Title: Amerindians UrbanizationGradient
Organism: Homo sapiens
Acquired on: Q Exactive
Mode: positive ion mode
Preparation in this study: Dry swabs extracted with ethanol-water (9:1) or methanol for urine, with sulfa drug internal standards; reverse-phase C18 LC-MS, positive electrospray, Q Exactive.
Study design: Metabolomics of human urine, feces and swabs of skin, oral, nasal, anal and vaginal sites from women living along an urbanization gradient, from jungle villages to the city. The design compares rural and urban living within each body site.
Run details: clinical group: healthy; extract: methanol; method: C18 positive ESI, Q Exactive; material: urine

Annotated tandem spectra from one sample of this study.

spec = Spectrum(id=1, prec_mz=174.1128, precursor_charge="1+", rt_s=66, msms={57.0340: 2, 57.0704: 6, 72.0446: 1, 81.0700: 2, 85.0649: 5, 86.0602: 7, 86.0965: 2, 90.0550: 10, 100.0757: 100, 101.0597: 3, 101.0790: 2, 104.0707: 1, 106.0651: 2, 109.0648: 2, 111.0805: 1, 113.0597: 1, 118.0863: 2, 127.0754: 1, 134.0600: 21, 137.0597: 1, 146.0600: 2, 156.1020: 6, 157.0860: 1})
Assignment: C8H16NO3+; most likely C8H15NO3 as [M+H]+. No structure assigned.

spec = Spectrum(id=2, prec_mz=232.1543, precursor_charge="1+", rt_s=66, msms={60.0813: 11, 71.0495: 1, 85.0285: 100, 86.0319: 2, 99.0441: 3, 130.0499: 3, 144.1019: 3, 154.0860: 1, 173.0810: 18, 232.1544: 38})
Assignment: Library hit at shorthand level: CAR 4:0 | C11H22NO4 | [M]+.

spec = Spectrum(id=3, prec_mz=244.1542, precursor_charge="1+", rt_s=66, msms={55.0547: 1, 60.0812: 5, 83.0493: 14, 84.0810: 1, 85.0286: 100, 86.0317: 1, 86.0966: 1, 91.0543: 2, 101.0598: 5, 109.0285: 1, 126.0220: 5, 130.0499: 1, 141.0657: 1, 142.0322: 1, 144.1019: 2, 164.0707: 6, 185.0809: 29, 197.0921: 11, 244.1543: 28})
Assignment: Ion formula C12H22NO4+; adduct and structure open.

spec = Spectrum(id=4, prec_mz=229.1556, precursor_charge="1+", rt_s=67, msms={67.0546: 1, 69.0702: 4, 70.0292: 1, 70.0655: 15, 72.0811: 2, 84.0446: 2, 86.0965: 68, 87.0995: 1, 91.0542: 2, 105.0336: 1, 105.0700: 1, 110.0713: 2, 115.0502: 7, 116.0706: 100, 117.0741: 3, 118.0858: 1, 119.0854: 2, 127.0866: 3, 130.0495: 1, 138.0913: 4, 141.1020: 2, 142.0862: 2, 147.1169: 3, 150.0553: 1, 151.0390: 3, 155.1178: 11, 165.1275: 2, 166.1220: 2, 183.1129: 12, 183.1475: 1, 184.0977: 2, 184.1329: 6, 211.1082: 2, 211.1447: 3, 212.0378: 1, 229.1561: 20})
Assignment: C11H21N2O3+; most likely C11H20N2O3 as [M+H]+. No structure assigned.

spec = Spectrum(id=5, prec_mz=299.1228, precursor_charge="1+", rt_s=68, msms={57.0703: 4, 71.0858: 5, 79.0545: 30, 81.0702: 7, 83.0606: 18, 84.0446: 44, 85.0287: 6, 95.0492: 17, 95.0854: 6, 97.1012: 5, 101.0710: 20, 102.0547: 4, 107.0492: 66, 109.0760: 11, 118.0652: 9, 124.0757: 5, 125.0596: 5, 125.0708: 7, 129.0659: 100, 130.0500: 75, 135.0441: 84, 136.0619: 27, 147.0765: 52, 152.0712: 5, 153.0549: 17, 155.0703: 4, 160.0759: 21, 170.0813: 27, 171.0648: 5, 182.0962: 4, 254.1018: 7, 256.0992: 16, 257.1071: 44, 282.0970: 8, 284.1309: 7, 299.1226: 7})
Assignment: C13H19N2O6+; most likely C13H18N2O6 as [M+H]+. No structure assigned. Class: Carboxylic acids and derivatives.

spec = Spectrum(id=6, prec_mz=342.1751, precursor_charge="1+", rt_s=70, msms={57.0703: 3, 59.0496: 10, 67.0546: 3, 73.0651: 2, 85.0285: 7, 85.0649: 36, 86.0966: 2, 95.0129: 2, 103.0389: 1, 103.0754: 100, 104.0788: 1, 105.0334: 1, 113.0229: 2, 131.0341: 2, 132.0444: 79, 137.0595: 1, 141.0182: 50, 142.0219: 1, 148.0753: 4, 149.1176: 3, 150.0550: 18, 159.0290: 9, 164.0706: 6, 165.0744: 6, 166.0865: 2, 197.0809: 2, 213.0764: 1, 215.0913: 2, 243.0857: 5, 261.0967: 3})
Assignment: Ion formula C13H28NO9+; adduct and structure open. Class: Organooxygen compounds.

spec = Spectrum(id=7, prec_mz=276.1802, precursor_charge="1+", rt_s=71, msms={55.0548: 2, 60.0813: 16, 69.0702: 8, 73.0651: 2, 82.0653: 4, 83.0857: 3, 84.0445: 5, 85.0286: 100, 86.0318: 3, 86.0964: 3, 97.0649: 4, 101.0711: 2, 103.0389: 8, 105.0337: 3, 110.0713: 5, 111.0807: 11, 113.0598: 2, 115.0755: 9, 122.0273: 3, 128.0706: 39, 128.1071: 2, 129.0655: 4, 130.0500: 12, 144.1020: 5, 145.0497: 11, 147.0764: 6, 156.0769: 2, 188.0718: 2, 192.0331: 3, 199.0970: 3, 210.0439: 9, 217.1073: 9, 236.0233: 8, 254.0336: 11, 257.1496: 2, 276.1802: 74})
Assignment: CAR 6:0;O, C13H25NO5, [M+H]+; acylcarnitine by its class-specific fragments. The places of the oxygens and of any double bond are not determined.

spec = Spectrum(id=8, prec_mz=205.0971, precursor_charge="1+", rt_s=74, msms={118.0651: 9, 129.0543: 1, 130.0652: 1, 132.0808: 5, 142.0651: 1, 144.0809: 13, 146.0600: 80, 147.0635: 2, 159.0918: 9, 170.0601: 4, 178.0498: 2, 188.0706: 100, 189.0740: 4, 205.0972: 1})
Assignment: Putatively Tryptophan (C11H12N2O2, [M+H]+): NC(Cc1c[nH]c2ccccc12)C(=O)O The isomer O=C(O)CNCc1c[nH]c2ccccc12 fits about as well.
